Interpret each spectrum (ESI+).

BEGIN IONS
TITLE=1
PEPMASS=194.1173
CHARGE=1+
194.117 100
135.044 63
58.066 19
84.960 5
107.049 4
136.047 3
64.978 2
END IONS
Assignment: Ion formula C11H16NO2+; adduct and structure open. Confidence 1.00. Elutes at 3.6 min.
Candidates for C11H16NO2 [M]+, with the chance of each: (4-carboxyphenyl)methyl-trimethylazanium, C[N+](C)(C)Cc1ccc(C(=O)O)cc1, p=0.32; (3-carboxyphenyl)methyl-trimethylazanium, C[N+](C)(C)Cc1cccc(C(=O)O)c1, p=0.05; not listed, p=0.63
Peaks: m/z 58.066 C3H8N+; m/z 107.049 C7H7O+ (C4H9NO lost); m/z 135.044 C8H7O2+ (C3H9N lost); m/z 194.117 C11H16NO2+ (precursor)

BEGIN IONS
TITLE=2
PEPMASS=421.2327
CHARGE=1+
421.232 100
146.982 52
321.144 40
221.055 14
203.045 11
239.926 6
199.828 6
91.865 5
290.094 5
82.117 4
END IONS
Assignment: C18H39NaO7P+; most likely C18H39O7P as [M+Na]+. No structure assigned. Confidence 0.98. Elutes at 6.5 min.
Candidates for C18H39O7P [M+Na]+, with the chance of each: Tri(butoxyethyl)phosphate, CCCCOCCOP(=O)(OCCOCCCC)OCCOCCCC, p=0.17; not listed, p=0.83
Peaks: m/z 146.982 C2H5NaO4P+; m/z 203.045 C6H13NaO4P+; m/z 221.055 C6H15NaO5P+; m/z 321.144 C12H27NaO6P+; m/z 421.232 C18H39NaO7P+ (precursor)

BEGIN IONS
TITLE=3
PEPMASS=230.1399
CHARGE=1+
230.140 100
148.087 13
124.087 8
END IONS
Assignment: Ion formula C12H16N5+; adduct and structure open. Confidence 0.91. Elutes at 7.1 min.
Peaks: m/z 124.087 C6H10N3+; m/z 148.087 C8H10N3+ (C4H6N2 lost); m/z 230.140 C12H16N5+ (precursor)

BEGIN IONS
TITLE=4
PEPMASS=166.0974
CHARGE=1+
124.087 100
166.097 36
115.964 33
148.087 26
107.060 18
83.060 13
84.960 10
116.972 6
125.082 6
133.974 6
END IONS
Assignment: C8H12N3O+; most likely C8H11N3O as [M+H]+. No structure assigned. Confidence 0.94. Elutes at 8.9 min.
Peaks: m/z 83.060 C4H7N2+ (C4H5NO lost); m/z 107.060 C6H7N2+ (C2H5NO lost); m/z 124.087 C6H10N3+ (C2H2O lost); m/z 148.087 C8H10N3+ (H2O lost); m/z 166.097 C8H12N3O+ (precursor)

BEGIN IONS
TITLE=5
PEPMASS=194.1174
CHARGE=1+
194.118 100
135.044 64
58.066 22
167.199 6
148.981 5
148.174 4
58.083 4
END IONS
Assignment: C11H16NO2+; most likely C11H15NO2 as [M+H]+. No structure assigned. Confidence 0.93. Elutes at 9.1 min.
Candidates for C11H15NO2 [M+H]+, with the chance of each: 1,3-Benzodioxolylbutanamine, CCC(N)Cc1ccc2c(c1)OCO2, p=0.20; 3-[[ethyl(methyl)amino]methyl]benzoic acid, CCN(C)Cc1cccc(C(=O)O)c1, p=0.04; CNC(C)Cc1cccc(C(=O)O)c1 (in silico), p=0.03; not listed, p=0.73
Peaks: m/z 58.066 C3H8N+; m/z 135.044 C8H7O2+ (C3H9N lost); m/z 194.118 C11H16NO2+ (precursor)

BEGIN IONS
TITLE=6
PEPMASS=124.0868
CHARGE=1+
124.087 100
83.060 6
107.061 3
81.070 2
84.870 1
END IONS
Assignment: Ion formula C6H10N3+; adduct and structure open. Confidence 1.00. Elutes at 10.2 min.
Peaks: m/z 83.060 C4H7N2+ (C2H3N lost); m/z 107.061 C6H7N2+ (NH3 lost); m/z 124.087 C6H10N3+ (precursor)

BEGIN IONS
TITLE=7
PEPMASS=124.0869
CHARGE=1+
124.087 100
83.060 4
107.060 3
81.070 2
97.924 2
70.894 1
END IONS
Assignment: Ion formula C6H10N3+; adduct and structure open. Confidence 1.00. Elutes at 10.7 min.
Peaks: m/z 83.060 C4H7N2+ (C2H3N lost); m/z 107.060 C6H7N2+ (NH3 lost); m/z 124.087 C6H10N3+ (precursor)

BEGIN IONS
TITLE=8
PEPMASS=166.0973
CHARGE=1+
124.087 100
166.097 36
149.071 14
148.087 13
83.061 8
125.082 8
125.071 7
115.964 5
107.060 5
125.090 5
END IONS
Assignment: Ion formula C8H12N3O+; adduct and structure open. Confidence 1.00. Elutes at 11.8 min.
Peaks: m/z 83.061 C4H7N2+ (C4H5NO lost); m/z 107.060 C6H7N2+ (C2H5NO lost); m/z 124.087 C6H10N3+ (C2H2O lost); m/z 125.071 C6H9N2O+ (C2H3N lost); m/z 148.087 C8H10N3+ (H2O lost); m/z 149.071 C8H9N2O+ (NH3 lost); m/z 166.097 C8H12N3O+ (precursor)

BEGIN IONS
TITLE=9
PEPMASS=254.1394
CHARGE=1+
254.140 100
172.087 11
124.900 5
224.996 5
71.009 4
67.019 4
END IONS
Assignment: No annotation. Elutes at 11.8 min.

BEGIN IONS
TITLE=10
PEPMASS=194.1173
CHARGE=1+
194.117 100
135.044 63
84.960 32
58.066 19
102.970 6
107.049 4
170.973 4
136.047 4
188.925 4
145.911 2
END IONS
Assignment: Ion formula C11H16NO2+; adduct and structure open. Confidence 1.00. Elutes at 12.3 min.
Candidates for C11H16NO2 [M]+, with the chance of each: (4-carboxyphenyl)methyl-trimethylazanium, C[N+](C)(C)Cc1ccc(C(=O)O)cc1, p=0.32; (3-carboxyphenyl)methyl-trimethylazanium, C[N+](C)(C)Cc1cccc(C(=O)O)c1, p=0.05; not listed, p=0.63
Peaks: m/z 58.066 C3H8N+; m/z 107.049 C7H7O+ (C4H9NO lost); m/z 135.044 C8H7O2+ (C3H9N lost); m/z 194.117 C11H16NO2+ (precursor)

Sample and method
Acquired on: Q Exactive
Run type: blank
Title: Bacterial inhibitory zone exp 20190118
MassIVE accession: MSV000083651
